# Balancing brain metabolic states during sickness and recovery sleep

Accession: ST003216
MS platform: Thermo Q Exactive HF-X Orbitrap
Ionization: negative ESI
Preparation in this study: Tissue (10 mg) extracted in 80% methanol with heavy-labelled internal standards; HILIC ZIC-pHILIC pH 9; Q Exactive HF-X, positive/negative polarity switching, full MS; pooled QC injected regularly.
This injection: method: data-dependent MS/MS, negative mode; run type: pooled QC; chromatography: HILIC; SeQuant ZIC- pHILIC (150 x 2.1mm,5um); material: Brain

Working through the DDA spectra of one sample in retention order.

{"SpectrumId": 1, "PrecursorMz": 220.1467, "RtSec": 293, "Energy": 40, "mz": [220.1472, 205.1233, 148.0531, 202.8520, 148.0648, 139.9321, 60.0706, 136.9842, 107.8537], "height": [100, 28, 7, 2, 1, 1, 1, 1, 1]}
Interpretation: Unassigned.

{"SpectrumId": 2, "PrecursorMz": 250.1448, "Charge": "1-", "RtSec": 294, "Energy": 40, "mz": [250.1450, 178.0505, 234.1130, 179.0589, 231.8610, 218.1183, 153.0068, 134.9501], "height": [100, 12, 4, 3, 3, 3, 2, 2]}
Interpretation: C14H20NO3-; most likely C14H21NO3 as [M-H]-. No structure assigned.
Peak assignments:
  250.1450 precursor
  234.1130 C13H16NO3- (loss of CH4)
  218.1183 C13H16NO2- (loss of CH4O)
  179.0589 C9H9NO3-•
  178.0505 C9H8NO3- (loss of C5H12)

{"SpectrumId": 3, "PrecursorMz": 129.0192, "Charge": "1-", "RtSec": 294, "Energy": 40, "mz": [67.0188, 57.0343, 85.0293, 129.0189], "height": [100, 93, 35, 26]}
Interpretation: The ion is C5H5O4-.
Peak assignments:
  129.0189 precursor
  85.0293 C4H5O2- (loss of CO2)
  67.0188 C4H3O- (loss of CH2O3)
  57.0343 C3H5O- (loss of C2O3)

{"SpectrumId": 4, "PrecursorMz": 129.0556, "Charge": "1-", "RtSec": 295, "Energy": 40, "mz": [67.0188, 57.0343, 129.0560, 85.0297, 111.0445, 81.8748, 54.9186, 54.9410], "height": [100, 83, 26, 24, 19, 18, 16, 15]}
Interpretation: The ion is C6H9O3-.
Peak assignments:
  129.0560 precursor
  111.0445 C6H7O2- (loss of H2O)
  85.0297 C4H5O2- (loss of C2H4O)
  67.0188 C4H3O- (loss of C2H6O2)
  57.0343 C3H5O- (loss of C3H4O2)

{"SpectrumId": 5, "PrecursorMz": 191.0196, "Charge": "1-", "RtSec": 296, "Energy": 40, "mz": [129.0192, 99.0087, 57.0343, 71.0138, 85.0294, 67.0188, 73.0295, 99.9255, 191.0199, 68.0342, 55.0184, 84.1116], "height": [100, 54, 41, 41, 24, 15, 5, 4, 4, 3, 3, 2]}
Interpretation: The ion is C6H7O7-.
Peak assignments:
  191.0199 precursor
  129.0192 C5H5O4- (loss of CH2O3)
  99.0087 C4H3O3- (loss of C2H4O4)
  85.0294 C4H5O2-
  73.0295 C3H5O2-
  71.0138 C3H3O2-
  67.0188 C4H3O-
  57.0343 C3H5O-
Ranked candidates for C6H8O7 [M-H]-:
  Citric acid, O=C(O)CC(O)(CC(=O)O)C(=O)O: 0.43
  Isocitric acid, O=C(O)CC(C(=O)O)C(O)C(=O)O: 0.06
  Glucaro-1,4-lactone, O=C1OC(C(O)C(=O)O)C(O)C1O: 0.06
  something else: 0.45

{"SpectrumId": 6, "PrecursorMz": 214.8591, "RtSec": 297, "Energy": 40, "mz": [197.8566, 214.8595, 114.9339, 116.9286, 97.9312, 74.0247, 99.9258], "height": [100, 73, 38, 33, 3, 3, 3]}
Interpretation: No confident match or formula.

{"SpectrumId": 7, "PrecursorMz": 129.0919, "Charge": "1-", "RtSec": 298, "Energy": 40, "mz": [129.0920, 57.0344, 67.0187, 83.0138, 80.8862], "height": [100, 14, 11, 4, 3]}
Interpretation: C7H13O2-; most likely C7H14O2 as [M-H]-. No structure assigned.
Peak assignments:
  129.0920 precursor
  67.0187 C4H3O- (loss of C3H10O)
  57.0344 C3H5O- (loss of C4H8O)
Ranked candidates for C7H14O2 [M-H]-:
  Heptanoate, CCCCCCC(=O)O: 0.08
  5-methylhexanoic acid, CC(C)CCCC(=O)O: 0.04
  2,2-Dimethylpentanoic acid, CCCC(C)(C)C(=O)O: 0.03
  something else: 0.85

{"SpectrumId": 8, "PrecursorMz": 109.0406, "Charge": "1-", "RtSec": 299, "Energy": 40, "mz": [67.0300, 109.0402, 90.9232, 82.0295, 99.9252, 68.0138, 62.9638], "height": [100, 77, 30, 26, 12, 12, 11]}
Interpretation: C5H5N2O-; most likely C5H6N2O as [M-H]-. No structure assigned.
Peak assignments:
  109.0402 precursor
  82.0295 C4H4NO- (loss of HCN)
  68.0138 C3H2NO- (loss of C2H3N)
  67.0300 C3H3N2- (loss of C2H2O)
Ranked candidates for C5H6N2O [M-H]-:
  1-Acetylimidazole, CC(=O)n1ccnc1: 0.30
  1-acetylaziridine-2-carbonitrile, CC(=O)N1CC1C#N: 0.10
  N-[(Z)-2-cyanoethenyl]acetamide, CC(=O)NC=CC#N: 0.07
  N-(1-cyanoethenyl)acetamide, C=C(C#N)NC(C)=O: 0.04
  something else: 0.49

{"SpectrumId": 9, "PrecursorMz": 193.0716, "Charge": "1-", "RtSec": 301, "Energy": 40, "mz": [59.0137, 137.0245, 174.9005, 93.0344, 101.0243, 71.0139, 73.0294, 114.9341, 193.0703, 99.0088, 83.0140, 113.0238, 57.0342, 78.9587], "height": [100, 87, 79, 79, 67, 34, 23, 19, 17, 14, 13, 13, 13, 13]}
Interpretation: The ion is C7H13O6-. Class: Organooxygen compounds.
Peak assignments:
  193.0703 precursor
  113.0238 C5H5O3- (loss of C2H8O3)
  101.0243 C4H5O3- (loss of C3H8O3)
  99.0088 C4H3O3- (loss of C3H10O3)
  93.0344 C6H5O-
  83.0140 C4H3O2-
  73.0294 C3H5O2-
  71.0139 C3H3O2-
  59.0137 C2H3O2-
  57.0342 C3H5O-
Ranked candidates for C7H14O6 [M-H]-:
  Methyl beta-galactoside, COC1OC(CO)C(O)C(O)C1O: 0.23
  Methyl alpha-glucofuranoside, COC1OC(C(O)CO)C(O)C1O: 0.11
  2-(2-hydroxyethoxy)-5-(hydroxymethyl)oxolane-3,4-diol, OCCOC1OC(CO)C(O)C1O: 0.04
  methyl alpha-fructofuranoside, COC1(CO)OC(CO)C(O)C1O: 0.03
  something else: 0.59

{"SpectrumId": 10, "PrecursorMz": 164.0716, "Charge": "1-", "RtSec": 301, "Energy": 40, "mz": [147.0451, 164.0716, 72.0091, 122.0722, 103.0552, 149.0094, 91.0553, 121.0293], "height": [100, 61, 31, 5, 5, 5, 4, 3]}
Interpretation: Best structure, with high confidence: Phenylalanine, NC(Cc1ccccc1)C(=O)O (C9H11NO2, [M-H]-). Class: Carboxylic acids and derivatives.
Peak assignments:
  164.0716 precursor
  147.0451 C9H7O2- (loss of NH3)
  103.0552 C8H7- (loss of CH3NO2)
  72.0091 C2H2NO2- (loss of C7H8)
Ranked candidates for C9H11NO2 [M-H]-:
  Phenylalanine, NC(Cc1ccccc1)C(=O)O: 0.97
  something else: 0.03

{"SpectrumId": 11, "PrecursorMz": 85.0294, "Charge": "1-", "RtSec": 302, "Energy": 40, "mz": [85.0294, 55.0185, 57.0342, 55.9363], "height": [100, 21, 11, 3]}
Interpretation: The ion is C4H5O2-. Possibly formed in the source.
Peak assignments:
  85.0294 precursor
  57.0342 C3H5O- (loss of CO)
  55.0185 C3H3O- (loss of CH2O)

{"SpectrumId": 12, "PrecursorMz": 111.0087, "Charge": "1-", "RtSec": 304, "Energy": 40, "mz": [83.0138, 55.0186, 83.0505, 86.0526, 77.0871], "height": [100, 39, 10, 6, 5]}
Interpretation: C5H3O3-; most likely C5H4O3 as [M-H]-. No structure assigned.
Peak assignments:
  83.0138 C4H3O2- (loss of CO)
  55.0186 C3H3O- (loss of C2O2)
Ranked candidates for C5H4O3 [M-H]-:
  3-hydroxy-2H-pyran-2-one, O=c1occcc1O: 0.13
  2-hydroxyfuran-3-carbaldehyde, O=Cc1ccoc1O: 0.06
  5-hydroxyfuran-2-carbaldehyde, O=Cc1ccc(O)o1: 0.06
  3-hydroxyfuran-2-carbaldehyde, O=Cc1occc1O: 0.04
  5-hydroxycyclopent-3-ene-1,2-dione, O=C1C=CC(O)C1=O (in silico): 0.04
  something else: 0.67

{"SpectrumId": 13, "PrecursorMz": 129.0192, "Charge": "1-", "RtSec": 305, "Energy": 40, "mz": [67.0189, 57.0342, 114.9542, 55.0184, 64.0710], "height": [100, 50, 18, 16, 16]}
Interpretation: The ion is C5H5O4-.
Peak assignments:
  67.0189 C4H3O- (loss of CH2O3)
  57.0342 C3H5O- (loss of C2O3)
  55.0184 C3H3O- (loss of C2H2O3)

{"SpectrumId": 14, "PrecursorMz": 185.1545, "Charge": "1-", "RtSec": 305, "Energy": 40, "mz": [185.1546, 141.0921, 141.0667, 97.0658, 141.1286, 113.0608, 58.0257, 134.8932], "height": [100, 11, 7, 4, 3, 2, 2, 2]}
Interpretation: C11H21O2-; most likely C11H22O2 as [M-H]-. No structure assigned.
Peak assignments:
  185.1546 precursor
  141.1286 C9H17O- (loss of C2H4O)
  141.0921 C8H13O2- (loss of C3H8)
  113.0608 C6H9O2- (loss of C5H12)
  97.0658 C6H9O- (loss of C5H12O)

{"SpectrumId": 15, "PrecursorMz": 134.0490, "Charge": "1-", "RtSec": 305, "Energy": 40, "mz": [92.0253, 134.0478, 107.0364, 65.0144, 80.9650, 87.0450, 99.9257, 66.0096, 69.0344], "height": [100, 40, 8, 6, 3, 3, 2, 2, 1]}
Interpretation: The ion is C5H4N5-.
Peak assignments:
  134.0478 precursor
  107.0364 C4H3N4- (loss of HCN)
  92.0253 C4H2N3- (loss of CH2N2)
  65.0144 C3HN2- (loss of C2H3N3)

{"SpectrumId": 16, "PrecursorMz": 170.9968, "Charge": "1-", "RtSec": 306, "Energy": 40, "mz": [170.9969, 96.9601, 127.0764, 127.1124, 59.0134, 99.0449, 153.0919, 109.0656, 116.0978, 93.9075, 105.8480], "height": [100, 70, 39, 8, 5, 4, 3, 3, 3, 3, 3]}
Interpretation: The ion is C3H7O6S-. Class: Organic sulfuric acids and derivatives.
Peak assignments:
  170.9969 precursor
  96.9601 HO4S- (loss of C3H6O2)
  59.0134 C2H3O2-

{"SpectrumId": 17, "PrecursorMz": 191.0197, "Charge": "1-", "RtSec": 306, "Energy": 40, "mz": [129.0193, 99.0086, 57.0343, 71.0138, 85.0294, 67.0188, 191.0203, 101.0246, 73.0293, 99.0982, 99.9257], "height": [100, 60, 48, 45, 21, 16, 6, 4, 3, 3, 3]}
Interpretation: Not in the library, but it fragments like Hydroxycitric acid lactone (O=C1CC(O)(C(=O)O)C(C(=O)O)O1) offset by +2.0157 = +H2. 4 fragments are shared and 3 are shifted. So [M-H]- of C6H8O7. Suggests two more hydrogens (a reduced form). The formula is firmer than the structure.
Peak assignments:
  191.0203 precursor
  129.0193 C5H5O4- (loss of CH2O3)
  101.0246 C4H5O3- (loss of C2H2O4)
  99.0086 C4H3O3- (loss of C2H4O4)
  85.0294 C4H5O2-
  73.0293 C3H5O2-
  71.0138 C3H3O2-
  57.0343 C3H5O-

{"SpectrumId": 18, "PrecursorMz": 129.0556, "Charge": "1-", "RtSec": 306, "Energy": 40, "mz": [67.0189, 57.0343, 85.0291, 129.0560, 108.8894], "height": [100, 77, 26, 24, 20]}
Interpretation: The ion is C6H9O3-.
Peak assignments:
  129.0560 precursor
  85.0291 C4H5O2- (loss of C2H4O)
  67.0189 C4H3O- (loss of C2H6O2)
  57.0343 C3H5O- (loss of C3H4O2)

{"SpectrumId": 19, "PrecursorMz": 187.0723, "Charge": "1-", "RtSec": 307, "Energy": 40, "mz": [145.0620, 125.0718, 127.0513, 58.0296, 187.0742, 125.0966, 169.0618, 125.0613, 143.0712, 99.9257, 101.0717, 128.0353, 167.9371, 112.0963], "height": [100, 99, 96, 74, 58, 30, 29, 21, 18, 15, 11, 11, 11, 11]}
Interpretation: Level 2: Aceglutamide | C7H12N2O4 | [M-H]- | CC(=O)NC(CCC(N)=O)C(=O)O. Class: Carboxylic acids and derivatives.
Peak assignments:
  187.0742 precursor
  169.0618 C7H9N2O3- (loss of H2O)
  145.0620 C5H9N2O3- (loss of C2H2O)
  128.0353 C5H6NO3- (loss of C2H5NO)
  127.0513 C5H7N2O2- (loss of C2H4O2)
  125.0718 C6H9N2O- (loss of CH2O3)
  101.0717 C4H9N2O- (loss of C3H2O3)
  58.0296 C2H4NO-

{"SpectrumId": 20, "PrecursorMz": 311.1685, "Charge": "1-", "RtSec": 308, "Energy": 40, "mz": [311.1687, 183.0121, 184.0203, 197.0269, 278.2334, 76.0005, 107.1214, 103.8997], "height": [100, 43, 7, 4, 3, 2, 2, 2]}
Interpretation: C17H27O3S-; most likely C17H28O3S as [M-H]-. No structure assigned. Class: Benzene and substituted derivatives.
Peak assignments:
  311.1687 precursor
  197.0269 C9H9O3S-
  184.0203 C8H8O3S-•
  183.0121 C8H7O3S-
Ranked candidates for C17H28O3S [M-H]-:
  4-undecan-3-ylbenzenesulfonic acid, CCCCCCCCC(CC)c1ccc(S(=O)(=O)O)cc1: 0.13
  4-undecan-6-ylbenzenesulfonic acid, CCCCCC(CCCCC)c1ccc(S(=O)(=O)O)cc1: 0.11
  C11-LAS, CCCCCCC(CCCC)c1ccc(S(=O)(=O)O)cc1: 0.07
  4-undecan-2-ylbenzenesulfonic acid, CCCCCCCCCC(C)c1ccc(S(=O)(=O)O)cc1: 0.07
  something else: 0.62

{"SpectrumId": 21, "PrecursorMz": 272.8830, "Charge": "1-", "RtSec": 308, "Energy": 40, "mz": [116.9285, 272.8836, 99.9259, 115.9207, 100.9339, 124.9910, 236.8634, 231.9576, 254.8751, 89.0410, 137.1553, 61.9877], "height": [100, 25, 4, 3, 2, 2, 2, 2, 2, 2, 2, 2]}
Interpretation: No annotation.

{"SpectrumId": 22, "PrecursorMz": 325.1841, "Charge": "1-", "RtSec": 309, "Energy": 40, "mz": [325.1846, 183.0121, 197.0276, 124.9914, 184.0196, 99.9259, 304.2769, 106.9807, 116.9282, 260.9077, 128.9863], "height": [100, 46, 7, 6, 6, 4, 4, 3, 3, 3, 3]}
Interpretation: C18H29O3S-; most likely C18H30O3S as [M-H]-. No structure assigned. Class: Benzene and substituted derivatives.
Peak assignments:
  325.1846 precursor
  197.0276 C9H9O3S-
  184.0196 C8H8O3S-•
  183.0121 C8H7O3S-
  106.9807 C2H3O3S-
Ranked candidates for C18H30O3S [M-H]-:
  4-dodecan-3-ylbenzenesulfonic acid, CCCCCCCCCC(CC)c1ccc(S(=O)(=O)O)cc1: 0.14
  4-dodecan-6-ylbenzenesulfonic acid, CCCCCCC(CCCCC)c1ccc(S(=O)(=O)O)cc1: 0.07
  3-dodecan-3-ylbenzenesulfonic acid, CCCCCCCCCC(CC)c1cccc(S(=O)(=O)O)c1: 0.05
  4-dodecan-2-ylbenzenesulfonic acid, CCCCCCCCCCC(C)c1ccc(S(=O)(=O)O)cc1: 0.05
  something else: 0.69

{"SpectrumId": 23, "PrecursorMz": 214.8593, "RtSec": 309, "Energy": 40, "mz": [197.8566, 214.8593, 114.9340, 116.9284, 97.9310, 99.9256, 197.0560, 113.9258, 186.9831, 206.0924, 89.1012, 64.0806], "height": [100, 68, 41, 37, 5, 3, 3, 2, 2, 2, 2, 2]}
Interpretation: No annotation.

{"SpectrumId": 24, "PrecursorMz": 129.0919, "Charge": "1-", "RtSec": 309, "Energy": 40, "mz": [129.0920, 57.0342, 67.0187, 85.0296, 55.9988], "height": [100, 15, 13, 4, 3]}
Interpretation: C7H13O2-; most likely C7H14O2 as [M-H]-. No structure assigned. Class: Fatty Acyls.
Peak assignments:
  129.0920 precursor
  85.0296 C4H5O2- (loss of C3H8)
  67.0187 C4H3O- (loss of C3H10O)
  57.0342 C3H5O- (loss of C4H8O)

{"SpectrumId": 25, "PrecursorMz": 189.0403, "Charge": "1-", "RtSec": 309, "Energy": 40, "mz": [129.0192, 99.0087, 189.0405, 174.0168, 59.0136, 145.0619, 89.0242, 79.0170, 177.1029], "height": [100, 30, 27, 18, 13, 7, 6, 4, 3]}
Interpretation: The ion is C7H9O6-.
Peak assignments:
  189.0405 precursor
  174.0168 C6H6O6-•
  129.0192 C5H5O4- (loss of C2H4O2)
  99.0087 C4H3O3- (loss of C3H6O3)
  89.0242 C3H5O3-
  59.0136 C2H3O2-

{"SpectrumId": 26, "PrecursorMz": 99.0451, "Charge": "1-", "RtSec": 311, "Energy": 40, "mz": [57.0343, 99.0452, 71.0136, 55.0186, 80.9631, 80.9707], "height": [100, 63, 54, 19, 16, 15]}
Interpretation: C5H7O2-; most likely C5H8O2 as [M-H]-. No structure assigned.
Peak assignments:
  99.0452 precursor
  71.0136 C3H3O2- (loss of C2H4)
  57.0343 C3H5O- (loss of C2H2O)
  55.0186 C3H3O- (loss of C2H4O)
Ranked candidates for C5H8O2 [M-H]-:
  penta-1,4-diene-2,4-diol, C=C(O)CC(=C)O: 0.26
  Cyclobutanecarboxylic acid, O=C(O)C1CCC1: 0.14
  Allyl acetate, C=CCOC(C)=O: 0.03
  something else: 0.57

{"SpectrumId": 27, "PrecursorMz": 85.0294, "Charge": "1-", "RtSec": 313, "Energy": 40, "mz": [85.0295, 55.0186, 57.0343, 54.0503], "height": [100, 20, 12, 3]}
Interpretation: C4H5O2-; most likely C4H6O2 as [M-H]-. No structure assigned.
Peak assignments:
  85.0295 precursor
  57.0343 C3H5O- (loss of CO)
  55.0186 C3H3O- (loss of CH2O)
Ranked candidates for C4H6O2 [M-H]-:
  Cyclopropane carboxylic acid, O=C(O)C1CC1: 0.32
  3-methyl-2H-oxet-4-ol, CC1=C(O)OC1: 0.05
  Penitricin, O=C1CC1CO: 0.04
  something else: 0.59

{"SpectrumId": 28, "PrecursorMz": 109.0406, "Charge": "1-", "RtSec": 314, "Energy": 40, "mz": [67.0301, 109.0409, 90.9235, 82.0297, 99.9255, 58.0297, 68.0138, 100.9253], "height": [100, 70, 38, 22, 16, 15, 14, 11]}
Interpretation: C5H5N2O-; most likely C5H6N2O as [M-H]-. No structure assigned.
Peak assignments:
  109.0409 precursor
  82.0297 C4H4NO- (loss of HCN)
  68.0138 C3H2NO- (loss of C2H3N)
  67.0301 C3H3N2- (loss of C2H2O)
Ranked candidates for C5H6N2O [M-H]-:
  1-Acetylimidazole, CC(=O)n1ccnc1: 0.30
  1-acetylaziridine-2-carbonitrile, CC(=O)N1CC1C#N: 0.10
  N-[(Z)-2-cyanoethenyl]acetamide, CC(=O)NC=CC#N: 0.07
  N-(1-cyanoethenyl)acetamide, C=C(C#N)NC(C)=O: 0.04
  something else: 0.49

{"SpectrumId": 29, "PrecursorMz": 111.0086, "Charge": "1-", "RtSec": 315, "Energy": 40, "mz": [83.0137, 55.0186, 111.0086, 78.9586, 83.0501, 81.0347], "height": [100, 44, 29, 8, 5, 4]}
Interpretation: C5H3O3-; most likely C5H4O3 as [M-H]-. No structure assigned.
Peak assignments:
  111.0086 precursor
  83.0137 C4H3O2- (loss of CO)
  55.0186 C3H3O- (loss of C2O2)
Ranked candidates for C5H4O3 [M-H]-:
  2-hydroxyfuran-3-carbaldehyde, O=Cc1ccoc1O: 0.07
  4-hydroxyfuran-2-carbaldehyde, O=Cc1cc(O)co1: 0.06
  3-hydroxyfuran-2-carbaldehyde, O=Cc1occc1O: 0.06
  3-hydroxy-2H-pyran-2-one, O=c1occcc1O: 0.06
  5-hydroxycyclopent-3-ene-1,2-dione, O=C1C=CC(O)C1=O (in silico): 0.03
  something else: 0.72

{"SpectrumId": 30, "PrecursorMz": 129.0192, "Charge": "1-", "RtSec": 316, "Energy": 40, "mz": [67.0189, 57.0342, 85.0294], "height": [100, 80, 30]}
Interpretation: The ion is C5H5O4-.
Peak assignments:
  85.0294 C4H5O2- (loss of CO2)
  67.0189 C4H3O- (loss of CH2O3)
  57.0342 C3H5O- (loss of C2O3)
